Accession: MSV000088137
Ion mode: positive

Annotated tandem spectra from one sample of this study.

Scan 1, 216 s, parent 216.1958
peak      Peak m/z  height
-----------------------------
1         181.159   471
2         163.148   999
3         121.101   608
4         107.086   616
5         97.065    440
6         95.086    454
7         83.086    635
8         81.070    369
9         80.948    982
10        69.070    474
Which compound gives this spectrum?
The ion is C12H26NO2+.

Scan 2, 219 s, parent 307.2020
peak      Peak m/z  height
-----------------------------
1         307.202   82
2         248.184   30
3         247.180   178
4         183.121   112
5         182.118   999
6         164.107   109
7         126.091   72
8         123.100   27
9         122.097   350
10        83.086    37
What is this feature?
Tentative composition C17H27N2O3+.

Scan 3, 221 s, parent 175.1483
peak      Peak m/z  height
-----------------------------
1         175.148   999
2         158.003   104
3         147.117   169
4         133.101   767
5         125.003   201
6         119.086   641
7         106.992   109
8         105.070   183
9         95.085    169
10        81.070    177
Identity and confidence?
Assigned ions: 147.117 C11H15+, 133.101 C10H13+, 119.086 C9H11+, 105.070 C8H9+, 95.085 C7H11+, 81.070 C6H9+. The ion is C13H19+.

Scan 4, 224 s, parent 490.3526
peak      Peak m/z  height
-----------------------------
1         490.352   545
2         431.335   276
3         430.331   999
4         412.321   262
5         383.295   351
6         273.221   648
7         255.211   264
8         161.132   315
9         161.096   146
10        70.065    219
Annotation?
The ion is C29H48NO5+. Likely class: Steroids and steroid derivatives.

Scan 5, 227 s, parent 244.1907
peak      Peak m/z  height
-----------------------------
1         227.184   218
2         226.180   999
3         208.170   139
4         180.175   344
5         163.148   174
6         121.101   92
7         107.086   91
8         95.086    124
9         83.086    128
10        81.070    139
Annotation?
Fragment formulas: 226.180 C13H24NO2+, 180.175 C12H22N+. Likely formula C13H25NO3 ([M+H]+, ion C13H26NO3+). Likely class: Fatty Acyls.
Ranked candidates for C13H25NO3 [M+H]+: 13-amino-13-oxotridecanoic acid, NC(=O)CCCCCCCCCCCC(=O)O (in silico) (0.21); other (0.79)

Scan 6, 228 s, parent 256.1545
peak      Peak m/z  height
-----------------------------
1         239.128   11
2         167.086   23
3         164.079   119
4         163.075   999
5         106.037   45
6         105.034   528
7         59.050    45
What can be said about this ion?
The ion is C13H22NO4+. Likely class: Benzene and substituted derivatives.

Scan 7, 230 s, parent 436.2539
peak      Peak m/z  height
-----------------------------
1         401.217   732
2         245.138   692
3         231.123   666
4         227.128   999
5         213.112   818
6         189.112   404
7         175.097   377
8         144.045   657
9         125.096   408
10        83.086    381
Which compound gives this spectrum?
Assigned ions: 401.217 C20H33O8+, 245.138 C12H21O5+, 227.128 C12H19O4+, 213.112 C11H17O4+. The ion is C20H38NO9+. Likely class: Glycerolipids.

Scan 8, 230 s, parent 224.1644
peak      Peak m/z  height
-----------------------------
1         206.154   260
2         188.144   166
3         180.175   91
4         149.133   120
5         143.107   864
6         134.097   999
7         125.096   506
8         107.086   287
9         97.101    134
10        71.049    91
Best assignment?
Fragment formulas: 143.107 C8H15O2+, 134.097 C9H12N+, 125.096 C8H13O+. The ion is C13H22NO2+.

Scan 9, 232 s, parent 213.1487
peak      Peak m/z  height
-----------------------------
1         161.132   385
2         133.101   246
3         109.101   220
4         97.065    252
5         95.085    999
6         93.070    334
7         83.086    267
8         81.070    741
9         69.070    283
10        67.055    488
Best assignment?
The ion is C12H21O3+.

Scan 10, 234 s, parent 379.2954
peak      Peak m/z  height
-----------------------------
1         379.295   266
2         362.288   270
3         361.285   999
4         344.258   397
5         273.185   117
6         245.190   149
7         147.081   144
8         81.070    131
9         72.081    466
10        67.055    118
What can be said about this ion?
Likely formula C22H38N2O3 ([M+H]+, ion C22H39N2O3+).

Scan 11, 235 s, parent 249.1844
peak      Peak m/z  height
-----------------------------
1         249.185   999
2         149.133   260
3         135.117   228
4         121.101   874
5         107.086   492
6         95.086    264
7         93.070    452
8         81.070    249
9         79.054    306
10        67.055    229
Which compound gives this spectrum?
The ion is C16H25O2+.

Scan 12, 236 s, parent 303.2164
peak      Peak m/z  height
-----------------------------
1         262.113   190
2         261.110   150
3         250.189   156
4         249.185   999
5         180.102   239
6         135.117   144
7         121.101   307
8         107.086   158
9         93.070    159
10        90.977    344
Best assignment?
Likely formula C16H30O5 ([M+H]+, ion C16H31O5+). Likely class: Fatty Acyls.

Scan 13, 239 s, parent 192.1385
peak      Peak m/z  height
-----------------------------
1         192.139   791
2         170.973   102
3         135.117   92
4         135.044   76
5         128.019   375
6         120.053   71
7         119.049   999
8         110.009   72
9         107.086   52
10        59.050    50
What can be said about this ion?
Assigned ions: 135.117 C10H15+, 119.049 C8H7O+, 107.086 C8H11+, 59.050 C3H7O+. The ion is C12H18NO+. Likely class: Benzene and substituted derivatives.

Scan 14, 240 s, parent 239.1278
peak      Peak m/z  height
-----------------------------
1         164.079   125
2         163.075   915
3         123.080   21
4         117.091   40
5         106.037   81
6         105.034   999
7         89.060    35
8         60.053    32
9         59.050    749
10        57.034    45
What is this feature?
Fragment formulas: 163.075 C10H11O2+, 105.034 C7H5O+, 59.050 C3H7O+. Likely formula C13H18O4 ([M+H]+, ion C13H19O4+). Likely class: Benzene and substituted derivatives.
Ranked candidates for C13H18O4 [M+H]+: 1-(2-hydroxypropoxy)propan-2-yl benzoate, CC(O)COCC(C)OC(=O)c1ccccc1 (0.10); other (0.90)

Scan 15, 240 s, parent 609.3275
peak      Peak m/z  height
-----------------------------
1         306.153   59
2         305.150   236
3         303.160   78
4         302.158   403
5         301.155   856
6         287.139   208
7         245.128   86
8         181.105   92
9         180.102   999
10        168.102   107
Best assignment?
Likely formula C33H44N4O7 ([M+H]+, ion C33H45N4O7+). Likely class: Tetrapyrroles and derivatives.

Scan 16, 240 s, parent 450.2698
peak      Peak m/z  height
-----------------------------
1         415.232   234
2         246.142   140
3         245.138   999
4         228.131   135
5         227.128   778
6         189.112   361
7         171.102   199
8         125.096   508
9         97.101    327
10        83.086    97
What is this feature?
Assigned ions: 245.138 C12H21O5+, 227.128 C12H19O4+, 189.112 C9H17O4+, 125.096 C8H13O+. Tentative composition C21H40NO9+.

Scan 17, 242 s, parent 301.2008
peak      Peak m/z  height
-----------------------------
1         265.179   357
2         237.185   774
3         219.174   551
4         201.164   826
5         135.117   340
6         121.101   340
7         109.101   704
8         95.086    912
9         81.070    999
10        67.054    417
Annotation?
Fragment formulas: 237.185 C15H25O2+, 219.174 C15H23O+, 201.164 C15H21+, 109.101 C8H13+, 95.086 C7H11+, 81.070 C6H9+. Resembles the [M+H]+ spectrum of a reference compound (O=C(O)CCCCCCCCCCC(=O)CCCCC(=O)O, m/z 315.2166); the precursor differs by -CH2. Formula C16H28O5, [M+H]+. Treat the relationship as a lead only.

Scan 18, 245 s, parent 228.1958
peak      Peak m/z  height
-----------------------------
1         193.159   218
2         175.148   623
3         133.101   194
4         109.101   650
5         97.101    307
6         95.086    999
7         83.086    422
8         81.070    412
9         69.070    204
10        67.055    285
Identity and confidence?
The ion is C13H26NO2+. Likely class: Fatty Acyls.

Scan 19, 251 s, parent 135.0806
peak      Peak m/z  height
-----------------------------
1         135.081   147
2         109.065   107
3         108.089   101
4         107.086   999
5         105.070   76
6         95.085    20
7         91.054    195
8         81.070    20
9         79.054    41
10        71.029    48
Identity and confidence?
The ion is C9H11O+. Likely class: Benzene and substituted derivatives.

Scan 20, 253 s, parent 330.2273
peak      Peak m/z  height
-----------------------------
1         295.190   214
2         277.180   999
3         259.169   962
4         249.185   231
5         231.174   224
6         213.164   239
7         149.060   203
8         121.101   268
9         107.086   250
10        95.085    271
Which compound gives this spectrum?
Likely formula C17H28O5 ([M+NH4]+, ion C17H32NO5+).
